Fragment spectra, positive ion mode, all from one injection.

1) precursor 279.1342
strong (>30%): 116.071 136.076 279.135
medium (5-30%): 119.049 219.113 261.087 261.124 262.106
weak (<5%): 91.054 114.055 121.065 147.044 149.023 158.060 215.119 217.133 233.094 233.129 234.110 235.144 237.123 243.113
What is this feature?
Diagnostic: 136.076 tyrosine immonium. Tentative: tyrosyl-proline (C14H18N2O4, [M+H]+), NC(Cc1ccc(O)cc1)C(=O)N1CCCC1C(=O)O, or a close isomer. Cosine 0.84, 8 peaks. Eluted at 2.5 min.

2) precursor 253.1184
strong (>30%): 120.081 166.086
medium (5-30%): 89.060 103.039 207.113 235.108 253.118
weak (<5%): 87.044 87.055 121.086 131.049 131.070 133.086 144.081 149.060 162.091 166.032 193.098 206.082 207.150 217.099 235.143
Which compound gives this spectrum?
Main product ions: 235.108 C12H15N2O3+, 207.113 C11H15N2O2+, 166.086 C9H12NO2+, 120.081 C8H10N+. [M+H]+ of C12H16N2O4: Ser-phe, NC(CO)C(=O)NC(Cc1ccccc1)C(=O)O, or an isomer much like it. (p = 0.91). Eluted at 2.6 min.
Structure candidates for C12H16N2O4 [M+H]+, most likely first: Ser-phe, NC(CO)C(=O)NC(Cc1ccccc1)C(=O)O, p=0.91; none of these, p=0.09

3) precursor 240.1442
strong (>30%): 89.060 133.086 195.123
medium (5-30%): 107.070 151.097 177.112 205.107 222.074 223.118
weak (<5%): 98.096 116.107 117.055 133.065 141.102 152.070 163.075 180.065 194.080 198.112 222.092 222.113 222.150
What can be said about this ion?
Main product ions: 223.118 C9H19O6+, 195.123 C8H19O5+, 89.060 C4H9O2+. Composition C9H22NO6+; not identified further. (p = 1.00). Eluted at 2.7 min.

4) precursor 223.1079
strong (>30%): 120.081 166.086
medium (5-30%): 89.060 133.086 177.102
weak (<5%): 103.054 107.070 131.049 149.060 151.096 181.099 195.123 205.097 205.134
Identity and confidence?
Main product ions: 177.102 C10H13N2O+, 166.086 C9H12NO2+, 120.081 C8H10N+. C11H14N2O3, seen as [M+H]+. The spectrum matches Glycyl-L-phenylalanine, O=C(O)C(Cc1ccccc1)NC(=O)CN (MSI level 2). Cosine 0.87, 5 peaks. Eluted at 2.7 min.

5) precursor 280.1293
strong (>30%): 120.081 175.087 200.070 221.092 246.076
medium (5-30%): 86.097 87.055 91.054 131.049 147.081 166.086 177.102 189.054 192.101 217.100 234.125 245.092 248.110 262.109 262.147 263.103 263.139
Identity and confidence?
Peaks explained: 221.092 C11H13N2O3+, 200.070 C12H10NO2+, 175.087 C10H11N2O+, 120.081 C8H10N+. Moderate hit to asparaginyl-phenylalanine, NC(=O)CC(N)C(=O)NC(Cc1ccccc1)C(=O)O; C13H17N3O4 as [M+H]+. The formula is firmer than the structure. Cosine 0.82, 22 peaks. Eluted at 2.8 min.

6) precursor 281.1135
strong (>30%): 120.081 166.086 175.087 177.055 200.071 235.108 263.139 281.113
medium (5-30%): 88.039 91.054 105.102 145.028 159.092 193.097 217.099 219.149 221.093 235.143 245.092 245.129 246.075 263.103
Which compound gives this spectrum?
The precursor loses CH2O2 (formic acid (or H2O + CO)) to 235.108. Characteristic ions: 120.081 phenylalanine immonium. Formula C13H16N2O5, ion [M+H]+. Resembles Asp-Phe (NC(CC(=O)O)C(O)=NC(Cc1ccccc1)C(=O)O) but not peak for peak; possibly an isomer. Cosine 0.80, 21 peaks. Eluted at 2.8 min.

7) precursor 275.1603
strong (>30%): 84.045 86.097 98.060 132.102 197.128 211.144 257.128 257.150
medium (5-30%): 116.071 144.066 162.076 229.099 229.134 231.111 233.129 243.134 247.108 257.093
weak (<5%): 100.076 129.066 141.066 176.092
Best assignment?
Assigned ions: 257.150 C12H21N2O4+, 211.144 C11H19N2O2+, 98.060 C5H8NO+. Ion C12H23N2O5+, likely [M+H]+ of C12H22N2O5; structure open. (p = 0.98). Eluted at 3.1 min.

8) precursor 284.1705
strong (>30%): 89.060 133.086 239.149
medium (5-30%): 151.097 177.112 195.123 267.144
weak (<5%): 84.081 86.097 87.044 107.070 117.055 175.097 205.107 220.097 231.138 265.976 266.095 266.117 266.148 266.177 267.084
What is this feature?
Fragment formulas: 239.149 C10H23O6+, 177.112 C8H17O4+, 89.060 C4H9O2+. Ion C11H26NO7+, likely [M+NH4]+ of C11H22O7; structure open. (p = 0.99). Eluted at 3.2 min.
Structure candidates for C11H22O7 [M+NH4]+, most likely first: O=COCCOCCOCCOCCOCCO (in silico), p=0.21; none of these, p=0.79

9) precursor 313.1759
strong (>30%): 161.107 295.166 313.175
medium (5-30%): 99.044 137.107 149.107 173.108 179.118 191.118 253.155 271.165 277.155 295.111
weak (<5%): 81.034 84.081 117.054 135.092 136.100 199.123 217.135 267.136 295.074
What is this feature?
Ion C15H25N2O5+, likely [M+H]+ of C15H24N2O5; structure open. Class: Benzene and substituted derivatives. (p = 0.98). Eluted at 3.3 min.
Structure candidates for C15H24N2O5 [M+H]+, most likely first: CC(=O)Nc1cc(C)c(C)cc1NCC(O)C(O)C(O)CO (in silico), p=0.21; none of these, p=0.79

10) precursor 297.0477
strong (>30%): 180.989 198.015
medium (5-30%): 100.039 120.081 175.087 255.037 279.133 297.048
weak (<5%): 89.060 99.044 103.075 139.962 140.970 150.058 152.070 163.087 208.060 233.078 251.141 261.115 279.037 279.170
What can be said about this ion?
Fragments: 198.015 C7H8N3S2+, 180.989 C7H5N2S2+, 120.081 C8H10N+. Ion C11H13N4O2S2+, likely [M+H]+ of C11H12N4O2S2; structure open. (p = 0.86). Eluted at 3.7 min.
Structure candidates for C11H12N4O2S2 [M+H]+, most likely first: CC(=O)NCC(=O)NCc1nc(-c2nccs2)cs1 (in silico), p=0.15; none of these, p=0.85

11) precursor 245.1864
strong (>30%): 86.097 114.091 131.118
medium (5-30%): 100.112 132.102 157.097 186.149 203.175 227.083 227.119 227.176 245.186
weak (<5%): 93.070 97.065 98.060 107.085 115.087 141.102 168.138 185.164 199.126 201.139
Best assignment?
Peaks explained: 114.091 C6H12NO+, 86.097 C5H12N+. Ion C12H25N2O3+, likely [M+H]+ of C12H24N2O3; structure open. (p = 0.95). Eluted at 3.9 min.

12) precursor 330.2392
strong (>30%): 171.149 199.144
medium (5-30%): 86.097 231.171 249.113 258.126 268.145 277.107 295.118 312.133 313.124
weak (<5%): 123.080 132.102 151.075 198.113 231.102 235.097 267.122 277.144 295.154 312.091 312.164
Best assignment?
Peaks explained: 231.171 C11H23N2O3+, 199.144 C10H19N2O2+, 171.149 C9H19N2O+. Ion C16H32N3O4+, likely [M+H]+ of C16H31N3O4; structure open. (p = 0.99). Eluted at 4.1 min.

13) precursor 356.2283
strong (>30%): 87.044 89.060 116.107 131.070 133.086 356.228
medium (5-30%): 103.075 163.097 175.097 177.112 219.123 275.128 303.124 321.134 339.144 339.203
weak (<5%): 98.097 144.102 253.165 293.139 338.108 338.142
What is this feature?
Assigned ions: 131.070 C6H11O3+, 89.060 C4H9O2+, 87.044 C4H7O2+. Composition C15H34NO8+; not identified further. (p = 0.97). Eluted at 4.3 min.

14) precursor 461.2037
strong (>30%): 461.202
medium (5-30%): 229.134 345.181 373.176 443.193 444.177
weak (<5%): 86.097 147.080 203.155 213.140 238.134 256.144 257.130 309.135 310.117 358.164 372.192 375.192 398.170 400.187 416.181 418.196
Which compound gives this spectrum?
Fragment formulas: 443.193 C22H27N4O6+, 345.181 C19H25N2O4+. Ion C22H29N4O7+, likely [M+H]+ of C22H28N4O7; structure open. (p = 0.84). Eluted at 4.3 min.

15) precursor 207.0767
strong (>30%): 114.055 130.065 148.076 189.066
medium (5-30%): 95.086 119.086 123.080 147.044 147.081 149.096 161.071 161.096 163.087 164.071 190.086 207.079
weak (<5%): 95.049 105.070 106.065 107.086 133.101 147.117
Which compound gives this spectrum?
Fragments: 189.066 C10H9N2O2+, 164.071 C9H10NO2+, 163.087 C9H11N2O+, 148.076 C9H10NO+, 130.065 C9H8N+, 114.055 C5H8NO2+. Composition C10H11N2O3+; not identified further. (p = 0.99). Eluted at 4.4 min.

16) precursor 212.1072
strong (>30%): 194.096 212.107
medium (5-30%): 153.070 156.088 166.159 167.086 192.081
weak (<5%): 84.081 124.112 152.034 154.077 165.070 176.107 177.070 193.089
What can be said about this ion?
Peaks explained: 194.096 C14H12N+, 167.086 C13H11+, 153.070 C12H9+. Ion C14H14NO+, likely [M+H]+ of C14H13NO; structure open. (p = 0.73). Eluted at 4.6 min.
Structure candidates for C14H13NO [M+H]+, most likely first: 2-amino-1-(4-phenylphenyl)ethanone, NCC(=O)c1ccc(-c2ccccc2)cc1, p=0.23; none of these, p=0.77

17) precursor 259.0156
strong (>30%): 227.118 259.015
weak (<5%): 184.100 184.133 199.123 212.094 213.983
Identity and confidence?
Unknown. Eluted at 4.6 min.

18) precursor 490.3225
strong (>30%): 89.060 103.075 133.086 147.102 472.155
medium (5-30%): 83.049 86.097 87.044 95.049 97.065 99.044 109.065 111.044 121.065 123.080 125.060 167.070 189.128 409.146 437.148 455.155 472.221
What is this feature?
Fragment formulas: 147.102 C7H15O3+, 123.080 C8H11O+, 103.075 C5H11O2+, 89.060 C4H9O2+. Composition C21H48NO11+; not identified further. (p = 0.99). Eluted at 4.7 min.

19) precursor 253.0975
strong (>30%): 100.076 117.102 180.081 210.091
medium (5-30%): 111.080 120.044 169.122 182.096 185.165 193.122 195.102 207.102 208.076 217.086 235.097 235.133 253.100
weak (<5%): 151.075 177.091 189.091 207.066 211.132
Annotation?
Fragment formulas: 210.091 C14H12NO+, 208.076 C14H10NO+, 182.096 C13H12N+, 180.081 C13H10N+. Composition C15H13N2O2+; not identified further. (p = 0.99). Eluted at 4.9 min.
Structure candidates for C15H12N2O2 [M+H]+, most likely first: Oxcarbazepine, NC(=O)N1c2ccccc2CC(=O)c2ccccc21, p=0.19; Carbamazepine-10,11-epoxide, NC(=O)N1c2ccccc2C2OC2c2ccccc21, p=0.14; NC(=O)N1C2=CC3OC3C=C2C=Cc2ccccc21, p=0.03; none of these, p=0.64

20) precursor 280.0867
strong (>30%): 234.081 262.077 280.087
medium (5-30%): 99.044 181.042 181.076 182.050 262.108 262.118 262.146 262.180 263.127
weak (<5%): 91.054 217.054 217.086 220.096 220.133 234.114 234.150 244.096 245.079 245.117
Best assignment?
Peaks explained: 262.077 C11H12N5OS+, 234.081 C10H12N5S+, 182.050 C6H8N5S+. Ion C11H14N5O2S+, likely [M+H]+ of C11H13N5O2S; structure open. (p = 0.91). Eluted at 5.1 min.
Structure candidates for C11H13N5O2S [M+H]+, most likely first: CSc1nc(NCC=C(C)C(=O)O)c2[nH]cnc2n1 (in silico), p=0.22; none of these, p=0.78

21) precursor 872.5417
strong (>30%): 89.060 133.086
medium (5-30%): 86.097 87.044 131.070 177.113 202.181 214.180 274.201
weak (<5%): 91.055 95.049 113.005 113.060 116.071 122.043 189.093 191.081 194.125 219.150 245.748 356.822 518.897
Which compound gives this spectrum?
Fragments: 274.201 C14H28NO4+, 177.113 C8H17O4+, 89.060 C4H9O2+, 87.044 C4H7O2+. Composition C38H82NO20+; not identified further. (p = 0.92). Eluted at 5.3 min.

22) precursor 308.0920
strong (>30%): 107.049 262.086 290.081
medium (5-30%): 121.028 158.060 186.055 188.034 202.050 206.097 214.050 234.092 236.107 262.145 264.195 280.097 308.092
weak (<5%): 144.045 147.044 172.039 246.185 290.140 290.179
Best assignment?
Main product ions: 290.081 C18H12NO3+, 262.086 C17H12NO2+, 234.092 C16H12NO+, 214.050 C12H8NO3+, 202.050 C11H8NO3+, 107.049 C7H7O+. Ion C18H14NO4+, likely [M+H]+ of C18H13NO4; structure open. (p = 0.76). Eluted at 5.4 min.

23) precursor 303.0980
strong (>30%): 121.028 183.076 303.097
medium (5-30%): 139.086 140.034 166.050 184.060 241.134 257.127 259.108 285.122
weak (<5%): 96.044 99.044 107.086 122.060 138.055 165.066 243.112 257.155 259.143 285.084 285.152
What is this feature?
Main product ions: 183.076 C8H11N2O3+, 166.050 C8H8NO3+, 121.028 C7H5O2+. Ion C15H15N2O5+, likely [M+H]+ of C15H14N2O5; structure open. (p = 0.77). Eluted at 5.6 min.

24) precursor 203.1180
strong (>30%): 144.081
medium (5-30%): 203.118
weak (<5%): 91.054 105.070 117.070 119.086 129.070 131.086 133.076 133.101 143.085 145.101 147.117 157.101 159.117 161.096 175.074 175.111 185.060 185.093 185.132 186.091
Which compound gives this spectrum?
Main product ions: 161.096 C11H13O+, 144.081 C10H10N+. Composition C12H15N2O+; not identified further. (p = 1.00). Eluted at 5.6 min.

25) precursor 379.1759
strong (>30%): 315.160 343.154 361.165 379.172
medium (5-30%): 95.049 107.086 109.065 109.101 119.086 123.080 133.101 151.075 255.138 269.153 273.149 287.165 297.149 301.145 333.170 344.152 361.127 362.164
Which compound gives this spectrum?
Not annotated. Eluted at 5.7 min.

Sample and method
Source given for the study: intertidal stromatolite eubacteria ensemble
Mass spectrometer: Q Exactive
Study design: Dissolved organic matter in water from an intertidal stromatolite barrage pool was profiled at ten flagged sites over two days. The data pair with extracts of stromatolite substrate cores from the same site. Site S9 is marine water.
Site: S8
Extract: methanol (100%)
Setting: stromatolite barrage pool
Method: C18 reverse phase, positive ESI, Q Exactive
Material: pool water (dissolved organic matter)
Title: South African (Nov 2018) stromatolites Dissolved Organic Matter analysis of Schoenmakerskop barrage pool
